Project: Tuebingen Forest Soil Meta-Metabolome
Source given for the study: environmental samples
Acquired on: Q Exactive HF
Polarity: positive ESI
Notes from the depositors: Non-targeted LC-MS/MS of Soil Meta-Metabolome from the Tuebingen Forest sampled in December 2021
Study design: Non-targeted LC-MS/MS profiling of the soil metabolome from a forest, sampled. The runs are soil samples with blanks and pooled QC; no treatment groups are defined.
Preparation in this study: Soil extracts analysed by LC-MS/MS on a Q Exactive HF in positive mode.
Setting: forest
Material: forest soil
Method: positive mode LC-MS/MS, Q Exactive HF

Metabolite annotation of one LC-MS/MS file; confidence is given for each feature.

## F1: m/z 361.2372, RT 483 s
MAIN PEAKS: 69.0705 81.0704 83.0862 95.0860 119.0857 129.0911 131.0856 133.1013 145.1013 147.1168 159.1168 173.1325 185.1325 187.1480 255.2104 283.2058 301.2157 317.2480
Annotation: Composition C22H33O4+; not identified further.
Fragment ions: 69.0705: C5H9+ | 81.0704: C6H9+ | 83.0862: C6H11+ | 95.0860: C7H11+ | 119.0857: C9H11+ | 129.0911: C7H13O2+ | 131.0856: C10H11+ | 133.1013: C10H13+ | 145.1013: C11H13+ | 147.1168: C11H15+ | 159.1168: C12H15+ | 173.1325: C13H17+ (C9H16O4 lost) | 185.1325: C14H17+ (C8H16O4 lost) | 187.1480: C14H19+ (C8H14O4 lost) | 255.2104: C19H27+ (C3H6O4 lost) | 283.2058: C20H27O+ (C2H6O3 lost) | 317.2480: C21H33O2+ (CO2 lost)

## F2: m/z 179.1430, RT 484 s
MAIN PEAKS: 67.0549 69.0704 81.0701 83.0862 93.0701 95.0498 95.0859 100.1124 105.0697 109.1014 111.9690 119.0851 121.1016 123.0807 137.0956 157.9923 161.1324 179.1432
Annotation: Composition C12H19O+; not identified further.
Fragment ions: 67.0549: C5H7+ (C7H12O lost) | 69.0704: C5H9+ (C7H10O lost) | 81.0701: C6H9+ (C6H10O lost) | 83.0862: C6H11+ (C6H8O lost) | 93.0701: C7H9+ (C5H10O lost) | 95.0498: C6H7O+ (C6H12 lost) | 95.0859: C7H11+ (C5H8O lost) | 105.0697: C8H9+ (C4H10O lost) | 109.1014: C8H13+ (C4H6O lost) | 119.0851: C9H11+ (C3H8O lost) | 121.1016: C9H13+ (C3H6O lost) | 123.0807: C8H11O+ (C4H8 lost) | 137.0956: C9H13O+ (C3H6 lost) | 161.1324: C12H17+ (H2O lost) | 179.1432: precursor

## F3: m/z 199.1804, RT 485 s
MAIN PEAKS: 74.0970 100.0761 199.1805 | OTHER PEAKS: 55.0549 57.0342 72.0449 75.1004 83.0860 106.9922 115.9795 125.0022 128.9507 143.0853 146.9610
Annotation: C11H23N2O+; most likely C11H22N2O as [M+H]+. No structure assigned. Class: Organic carbonic acids and derivatives.
Structure candidates for C11H22N2O [M+H]+, most likely first: 3-cyclohexyl-1,1-diethylurea, CCN(CC)C(=O)NC1CCCCC1: 0.45 | something else: 0.55
Fragment ions: 55.0549: C4H7+ (C7H16N2O lost) | 57.0342: C3H5O+ (C8H18N2 lost) | 72.0449: C3H6NO+ (C8H17N lost) | 74.0970: C4H12N+ (C7H11NO lost) | 83.0860: C6H11+ (C5H12N2O lost) | 100.0761: C5H10NO+ (C6H13N lost) | 199.1805: precursor

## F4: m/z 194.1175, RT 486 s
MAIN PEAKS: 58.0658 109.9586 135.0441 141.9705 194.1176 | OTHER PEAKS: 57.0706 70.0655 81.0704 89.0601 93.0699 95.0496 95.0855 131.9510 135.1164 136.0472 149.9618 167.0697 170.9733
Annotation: Composition C11H16NO2+; not identified further.
Fragment ions: 57.0706: C4H9+ (C7H7NO2 lost) | 58.0658: C3H8N+ (C8H8O2 lost) | 70.0655: C4H8N+ (C7H8O2 lost) | 81.0704: C6H9+ (C5H7NO2 lost) | 93.0699: C7H9+ (C4H7NO2 lost) | 95.0496: C6H7O+ (C5H9NO lost) | 95.0855: C7H11+ (C4H5NO2 lost) | 135.0441: C8H7O2+ (C3H9N lost) | 135.1164: C10H15+ (CHNO2 lost) | 194.1176: precursor

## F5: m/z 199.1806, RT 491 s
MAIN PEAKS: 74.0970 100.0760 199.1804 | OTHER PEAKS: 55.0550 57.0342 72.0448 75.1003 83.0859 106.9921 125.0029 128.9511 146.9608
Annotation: C11H23N2O+; most likely C11H22N2O as [M+H]+. No structure assigned.
Structure candidates for C11H22N2O [M+H]+, most likely first: 3-cyclohexyl-1,1-diethylurea, CCN(CC)C(=O)NC1CCCCC1: 0.45 | something else: 0.55
Fragment ions: 55.0550: C4H7+ (C7H16N2O lost) | 57.0342: C3H5O+ (C8H18N2 lost) | 72.0448: C3H6NO+ (C8H17N lost) | 74.0970: C4H12N+ (C7H11NO lost) | 83.0859: C6H11+ (C5H12N2O lost) | 100.0760: C5H10NO+ (C6H13N lost) | 199.1804: precursor

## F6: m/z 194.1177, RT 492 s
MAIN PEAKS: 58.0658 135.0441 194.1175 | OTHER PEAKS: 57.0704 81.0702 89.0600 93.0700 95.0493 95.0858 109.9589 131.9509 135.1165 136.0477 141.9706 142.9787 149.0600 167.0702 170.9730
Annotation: Composition C11H16NO2+; not identified further.
Fragment ions: 57.0704: C4H9+ (C7H7NO2 lost) | 58.0658: C3H8N+ (C8H8O2 lost) | 81.0702: C6H9+ (C5H7NO2 lost) | 93.0700: C7H9+ (C4H7NO2 lost) | 95.0493: C6H7O+ (C5H9NO lost) | 95.0858: C7H11+ (C4H5NO2 lost) | 135.0441: C8H7O2+ (C3H9N lost) | 135.1165: C10H15+ (CHNO2 lost) | 149.0600: C9H9O2+ (C2H7N lost) | 194.1175: precursor

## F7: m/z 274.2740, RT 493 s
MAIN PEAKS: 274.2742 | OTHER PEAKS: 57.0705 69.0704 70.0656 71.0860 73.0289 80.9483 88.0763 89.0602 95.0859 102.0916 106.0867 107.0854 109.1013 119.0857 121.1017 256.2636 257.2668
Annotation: Composition C16H36NO2+; not identified further.
Fragment ions: 57.0705: C4H9+ | 69.0704: C5H9+ | 71.0860: C5H11+ | 73.0289: C3H5O2+ | 95.0859: C7H11+ (C9H25NO2 lost) | 107.0854: C8H11+ (C8H25NO2 lost) | 109.1013: C8H13+ (C8H23NO2 lost) | 121.1017: C9H13+ (C7H23NO2 lost) | 256.2636: C16H34NO+ (H2O lost) | 274.2742: precursor

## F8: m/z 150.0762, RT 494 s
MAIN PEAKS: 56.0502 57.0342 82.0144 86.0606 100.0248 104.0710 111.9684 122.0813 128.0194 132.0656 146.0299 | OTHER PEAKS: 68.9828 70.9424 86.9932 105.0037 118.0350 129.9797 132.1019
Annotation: C5H12NO4+; most likely C5H11NO4 as [M+H]+. No structure assigned.
Fragment ions: 56.0502: C3H6N+ (C2H6O4 lost) | 57.0342: C3H5O+ (C2H7NO3 lost) | 86.0606: C4H8NO+ (CH2O2 + H2O lost) | 104.0710: C4H10NO2+ (CH2O2 lost) | 122.0813: C4H12NO3+ (CO lost) | 132.0656: C5H10NO3+ (H2O lost)

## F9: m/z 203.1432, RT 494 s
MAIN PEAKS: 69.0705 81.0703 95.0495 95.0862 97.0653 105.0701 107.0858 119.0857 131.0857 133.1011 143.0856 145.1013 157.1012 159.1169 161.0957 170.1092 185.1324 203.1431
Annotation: Composition C14H19O+; not identified further.
Fragment ions: 69.0705: C5H9+ (C9H10O lost) | 81.0703: C6H9+ (C8H10O lost) | 95.0495: C6H7O+ (C8H12 lost) | 95.0862: C7H11+ (C7H8O lost) | 97.0653: C6H9O+ (C8H10 lost) | 105.0701: C8H9+ (C6H10O lost) | 107.0858: C8H11+ (C6H8O lost) | 119.0857: C9H11+ (C5H8O lost) | 131.0857: C10H11+ (C4H8O lost) | 133.1011: C10H13+ (C4H6O lost) | 143.0856: C11H11+ (C3H8O lost) | 145.1013: C11H13+ (C3H6O lost) | 157.1012: C12H13+ (C2H6O lost) | 159.1169: C12H15+ (C2H4O lost) | 161.0957: C11H13O+ (C3H6 lost) | 170.1092: C13H14+• | 185.1324: C14H17+ (H2O lost) | 203.1431: precursor

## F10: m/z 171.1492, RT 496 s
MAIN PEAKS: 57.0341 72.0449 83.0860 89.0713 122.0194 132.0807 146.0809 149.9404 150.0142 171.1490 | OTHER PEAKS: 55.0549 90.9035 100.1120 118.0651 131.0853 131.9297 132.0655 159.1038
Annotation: C9H19N2O+; most likely C9H18N2O as [M+H]+. No structure assigned.
Fragment ions: 55.0549: C4H7+ (C5H12N2O lost) | 57.0341: C3H5O+ (C6H14N2 lost) | 72.0449: C3H6NO+ (C6H13N lost) | 83.0860: C6H11+ (C3H8N2O lost) | 89.0713: C3H9N2O+ (C6H10 lost) | 100.1120: C6H14N+ (C3H5NO lost) | 171.1490: precursor

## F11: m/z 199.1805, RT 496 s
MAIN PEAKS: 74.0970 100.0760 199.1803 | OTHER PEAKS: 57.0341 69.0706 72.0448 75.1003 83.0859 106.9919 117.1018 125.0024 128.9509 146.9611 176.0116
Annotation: C11H23N2O+; most likely C11H22N2O as [M+H]+. No structure assigned.
Structure candidates for C11H22N2O [M+H]+, most likely first: 3-cyclohexyl-1,1-diethylurea, CCN(CC)C(=O)NC1CCCCC1: 0.45 | something else: 0.55
Fragment ions: 57.0341: C3H5O+ (C8H18N2 lost) | 72.0448: C3H6NO+ (C8H17N lost) | 74.0970: C4H12N+ (C7H11NO lost) | 83.0859: C6H11+ (C5H12N2O lost) | 100.0760: C5H10NO+ (C6H13N lost) | 199.1803: precursor

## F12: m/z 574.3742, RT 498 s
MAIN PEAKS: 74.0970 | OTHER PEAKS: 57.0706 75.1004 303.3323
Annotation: Unassigned.

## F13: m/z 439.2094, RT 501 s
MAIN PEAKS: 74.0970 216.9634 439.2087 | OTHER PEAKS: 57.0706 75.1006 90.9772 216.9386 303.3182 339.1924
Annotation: Unassigned.

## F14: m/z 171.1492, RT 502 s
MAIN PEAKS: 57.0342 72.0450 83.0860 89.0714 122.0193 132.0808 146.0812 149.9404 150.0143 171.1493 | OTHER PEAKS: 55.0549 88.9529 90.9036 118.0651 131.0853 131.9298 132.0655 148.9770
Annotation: C9H19N2O+; most likely C9H18N2O as [M+H]+. No structure assigned.
Fragment ions: 55.0549: C4H7+ (C5H12N2O lost) | 57.0342: C3H5O+ (C6H14N2 lost) | 72.0450: C3H6NO+ (C6H13N lost) | 83.0860: C6H11+ (C3H8N2O lost) | 89.0714: C3H9N2O+ (C6H10 lost) | 171.1493: precursor

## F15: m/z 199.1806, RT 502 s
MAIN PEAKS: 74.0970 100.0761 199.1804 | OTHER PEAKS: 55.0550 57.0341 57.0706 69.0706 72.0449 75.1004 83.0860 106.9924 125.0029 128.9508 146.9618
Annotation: C11H23N2O+; most likely C11H22N2O as [M+H]+. No structure assigned. Class: Organic carbonic acids and derivatives.
Structure candidates for C11H22N2O [M+H]+, most likely first: 3-cyclohexyl-1,1-diethylurea, CCN(CC)C(=O)NC1CCCCC1: 0.45 | something else: 0.55
Fragment ions: 57.0341: C3H5O+ (C8H18N2 lost) | 72.0449: C3H6NO+ (C8H17N lost) | 74.0970: C4H12N+ (C7H11NO lost) | 83.0860: C6H11+ (C5H12N2O lost) | 100.0761: C5H10NO+ (C6H13N lost) | 199.1804: precursor

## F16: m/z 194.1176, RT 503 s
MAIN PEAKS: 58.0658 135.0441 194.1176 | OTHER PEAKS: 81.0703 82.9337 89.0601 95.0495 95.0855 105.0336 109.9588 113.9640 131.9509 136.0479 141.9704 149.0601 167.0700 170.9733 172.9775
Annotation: Composition C11H16NO2+; not identified further.
Fragment ions: 58.0658: C3H8N+ (C8H8O2 lost) | 81.0703: C6H9+ (C5H7NO2 lost) | 95.0495: C6H7O+ (C5H9NO lost) | 95.0855: C7H11+ (C4H5NO2 lost) | 105.0336: C7H5O+ (C4H11NO lost) | 135.0441: C8H7O2+ (C3H9N lost) | 149.0601: C9H9O2+ (C2H7N lost) | 194.1176: precursor

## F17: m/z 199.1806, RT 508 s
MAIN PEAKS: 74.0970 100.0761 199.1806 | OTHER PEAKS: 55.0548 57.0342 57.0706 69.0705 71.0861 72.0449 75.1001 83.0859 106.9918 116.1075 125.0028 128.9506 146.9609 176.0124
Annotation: C11H23N2O+; most likely C11H22N2O as [M+H]+. No structure assigned. Class: Organic carbonic acids and derivatives.
Structure candidates for C11H22N2O [M+H]+, most likely first: 3-cyclohexyl-1,1-diethylurea, CCN(CC)C(=O)NC1CCCCC1: 0.45 | something else: 0.55
Fragment ions: 55.0548: C4H7+ (C7H16N2O lost) | 57.0342: C3H5O+ (C8H18N2 lost) | 57.0706: C4H9+ (C7H14N2O lost) | 72.0449: C3H6NO+ (C8H17N lost) | 74.0970: C4H12N+ (C7H11NO lost) | 83.0859: C6H11+ (C5H12N2O lost) | 100.0761: C5H10NO+ (C6H13N lost) | 116.1075: C6H14NO+ (C5H9N lost) | 199.1806: precursor

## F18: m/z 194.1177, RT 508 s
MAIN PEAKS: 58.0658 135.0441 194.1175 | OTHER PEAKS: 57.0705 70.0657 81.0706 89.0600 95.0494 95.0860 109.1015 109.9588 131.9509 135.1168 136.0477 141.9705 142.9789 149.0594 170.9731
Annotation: Composition C11H16NO2+; not identified further.
Fragment ions: 57.0705: C4H9+ (C7H7NO2 lost) | 58.0658: C3H8N+ (C8H8O2 lost) | 70.0657: C4H8N+ (C7H8O2 lost) | 81.0706: C6H9+ (C5H7NO2 lost) | 95.0494: C6H7O+ (C5H9NO lost) | 95.0860: C7H11+ (C4H5NO2 lost) | 109.1015: C8H13+ (C3H3NO2 lost) | 135.0441: C8H7O2+ (C3H9N lost) | 135.1168: C10H15+ (CHNO2 lost) | 149.0594: C9H9O2+ (C2H7N lost) | 194.1175: precursor

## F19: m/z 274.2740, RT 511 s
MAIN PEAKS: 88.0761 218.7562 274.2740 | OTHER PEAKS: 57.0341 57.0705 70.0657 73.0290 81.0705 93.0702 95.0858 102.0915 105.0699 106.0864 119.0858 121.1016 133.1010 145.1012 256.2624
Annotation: Composition C16H36NO2+; not identified further.
Fragment ions: 57.0341: C3H5O+ | 57.0705: C4H9+ | 73.0290: C3H5O2+ | 81.0705: C6H9+ (C10H27NO2 lost) | 93.0702: C7H9+ (C9H27NO2 lost) | 95.0858: C7H11+ (C9H25NO2 lost) | 121.1016: C9H13+ (C7H23NO2 lost) | 274.2740: precursor

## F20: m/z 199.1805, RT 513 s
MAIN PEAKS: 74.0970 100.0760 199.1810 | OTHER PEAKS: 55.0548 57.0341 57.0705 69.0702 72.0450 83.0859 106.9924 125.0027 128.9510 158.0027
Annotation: C11H23N2O+; most likely C11H22N2O as [M+H]+. No structure assigned.
Structure candidates for C11H22N2O [M+H]+, most likely first: 3-cyclohexyl-1,1-diethylurea, CCN(CC)C(=O)NC1CCCCC1: 0.45 | something else: 0.55
Fragment ions: 55.0548: C4H7+ (C7H16N2O lost) | 69.0702: C5H9+ (C6H14N2O lost) | 72.0450: C3H6NO+ (C8H17N lost) | 74.0970: C4H12N+ (C7H11NO lost) | 83.0859: C6H11+ (C5H12N2O lost) | 100.0760: C5H10NO+ (C6H13N lost) | 199.1810: precursor

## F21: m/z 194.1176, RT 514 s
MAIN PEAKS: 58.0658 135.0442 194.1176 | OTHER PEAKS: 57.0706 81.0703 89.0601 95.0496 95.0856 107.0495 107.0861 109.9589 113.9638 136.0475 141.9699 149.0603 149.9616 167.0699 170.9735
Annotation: Composition C11H16NO2+; not identified further.
Fragment ions: 57.0706: C4H9+ (C7H7NO2 lost) | 58.0658: C3H8N+ (C8H8O2 lost) | 81.0703: C6H9+ (C5H7NO2 lost) | 95.0496: C6H7O+ (C5H9NO lost) | 95.0856: C7H11+ (C4H5NO2 lost) | 107.0495: C7H7O+ (C4H9NO lost) | 107.0861: C8H11+ (C3H5NO2 lost) | 135.0442: C8H7O2+ (C3H9N lost) | 149.0603: C9H9O2+ (C2H7N lost) | 194.1176: precursor

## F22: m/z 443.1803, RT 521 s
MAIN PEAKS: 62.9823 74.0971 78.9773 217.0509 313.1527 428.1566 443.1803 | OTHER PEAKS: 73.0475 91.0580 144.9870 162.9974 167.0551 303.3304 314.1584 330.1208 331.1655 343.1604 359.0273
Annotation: No annotation.

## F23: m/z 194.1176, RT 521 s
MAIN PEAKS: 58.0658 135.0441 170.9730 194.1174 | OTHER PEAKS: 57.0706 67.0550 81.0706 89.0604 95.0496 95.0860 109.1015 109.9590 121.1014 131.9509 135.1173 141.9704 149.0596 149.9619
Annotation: Composition C11H16NO2+; not identified further.
Fragment ions: 57.0706: C4H9+ (C7H7NO2 lost) | 58.0658: C3H8N+ (C8H8O2 lost) | 67.0550: C5H7+ (C6H9NO2 lost) | 81.0706: C6H9+ (C5H7NO2 lost) | 95.0496: C6H7O+ (C5H9NO lost) | 95.0860: C7H11+ (C4H5NO2 lost) | 109.1015: C8H13+ (C3H3NO2 lost) | 121.1014: C9H13+ (C2H3NO2 lost) | 135.0441: C8H7O2+ (C3H9N lost) | 135.1173: C10H15+ (CHNO2 lost) | 149.0596: C9H9O2+ (C2H7N lost) | 194.1174: precursor

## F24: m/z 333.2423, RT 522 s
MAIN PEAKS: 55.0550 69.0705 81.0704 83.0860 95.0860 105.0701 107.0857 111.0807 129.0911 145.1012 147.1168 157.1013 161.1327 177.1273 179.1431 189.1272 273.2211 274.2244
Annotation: Composition C21H33O3+; not identified further.
Fragment ions: 55.0550: C4H7+ | 69.0705: C5H9+ | 81.0704: C6H9+ | 83.0860: C6H11+ | 95.0860: C7H11+ | 105.0701: C8H9+ | 107.0857: C8H11+ | 111.0807: C7H11O+ | 129.0911: C7H13O2+ | 145.1012: C11H13+ (C10H20O3 lost) | 147.1168: C11H15+ (C10H18O3 lost) | 157.1013: C12H13+ (C9H20O3 lost) | 161.1327: C12H17+ (C9H16O3 lost) | 177.1273: C12H17O+ (C9H16O2 lost) | 179.1431: C12H19O+ (C9H14O2 lost) | 189.1272: C13H17O+ (C8H16O2 lost) | 273.2211: C19H29O+ (C2H4O2 lost)

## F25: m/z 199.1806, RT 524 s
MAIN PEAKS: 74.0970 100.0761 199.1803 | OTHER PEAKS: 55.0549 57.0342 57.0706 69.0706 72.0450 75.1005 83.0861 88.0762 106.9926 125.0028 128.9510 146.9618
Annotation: C11H23N2O+; most likely C11H22N2O as [M+H]+. No structure assigned. Class: Organic carbonic acids and derivatives.
Structure candidates for C11H22N2O [M+H]+, most likely first: 3-cyclohexyl-1,1-diethylurea, CCN(CC)C(=O)NC1CCCCC1: 0.45 | something else: 0.55
Fragment ions: 55.0549: C4H7+ (C7H16N2O lost) | 57.0342: C3H5O+ (C8H18N2 lost) | 57.0706: C4H9+ (C7H14N2O lost) | 72.0450: C3H6NO+ (C8H17N lost) | 74.0970: C4H12N+ (C7H11NO lost) | 83.0861: C6H11+ (C5H12N2O lost) | 100.0761: C5H10NO+ (C6H13N lost) | 199.1803: precursor

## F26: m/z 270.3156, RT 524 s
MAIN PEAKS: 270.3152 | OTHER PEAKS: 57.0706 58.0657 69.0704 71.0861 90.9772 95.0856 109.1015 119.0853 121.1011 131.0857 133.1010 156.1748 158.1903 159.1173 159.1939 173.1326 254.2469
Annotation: Composition C18H40N+; not identified further. Class: Organonitrogen compounds.
Fragment ions: 57.0706: C4H9+ | 58.0657: C3H8N+ | 69.0704: C5H9+ | 71.0861: C5H11+ (C13H29N lost) | 156.1748: C10H22N+ (C8H18 lost) | 158.1903: C10H24N+ (C8H16 lost) | 270.3152: precursor

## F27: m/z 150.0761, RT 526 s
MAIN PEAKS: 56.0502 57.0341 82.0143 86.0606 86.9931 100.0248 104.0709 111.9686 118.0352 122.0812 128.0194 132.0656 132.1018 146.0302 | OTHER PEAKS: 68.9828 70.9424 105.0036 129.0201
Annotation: C5H12NO4+; most likely C5H11NO4 as [M+H]+. No structure assigned.
Fragment ions: 56.0502: C3H6N+ (C2H6O4 lost) | 57.0341: C3H5O+ (C2H7NO3 lost) | 86.0606: C4H8NO+ (CH2O2 + H2O lost) | 104.0709: C4H10NO2+ (CH2O2 lost) | 122.0812: C4H12NO3+ (CO lost) | 132.0656: C5H10NO3+ (H2O lost)

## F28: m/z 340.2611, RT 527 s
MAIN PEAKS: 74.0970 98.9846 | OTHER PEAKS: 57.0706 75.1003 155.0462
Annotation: Unassigned.

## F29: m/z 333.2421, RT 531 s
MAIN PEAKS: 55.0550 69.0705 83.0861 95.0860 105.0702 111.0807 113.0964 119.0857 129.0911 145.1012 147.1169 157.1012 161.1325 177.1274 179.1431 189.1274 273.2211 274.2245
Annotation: Composition C21H33O3+; not identified further.
Fragment ions: 55.0550: C4H7+ | 69.0705: C5H9+ | 83.0861: C6H11+ | 95.0860: C7H11+ | 105.0702: C8H9+ | 111.0807: C7H11O+ | 113.0964: C7H13O+ | 119.0857: C9H11+ | 129.0911: C7H13O2+ | 145.1012: C11H13+ (C10H20O3 lost) | 147.1169: C11H15+ (C10H18O3 lost) | 157.1012: C12H13+ (C9H20O3 lost) | 161.1325: C12H17+ (C9H16O3 lost) | 177.1274: C12H17O+ (C9H16O2 lost) | 179.1431: C12H19O+ (C9H14O2 lost) | 189.1274: C13H17O+ (C8H16O2 lost) | 273.2211: C19H29O+ (C2H4O2 lost)
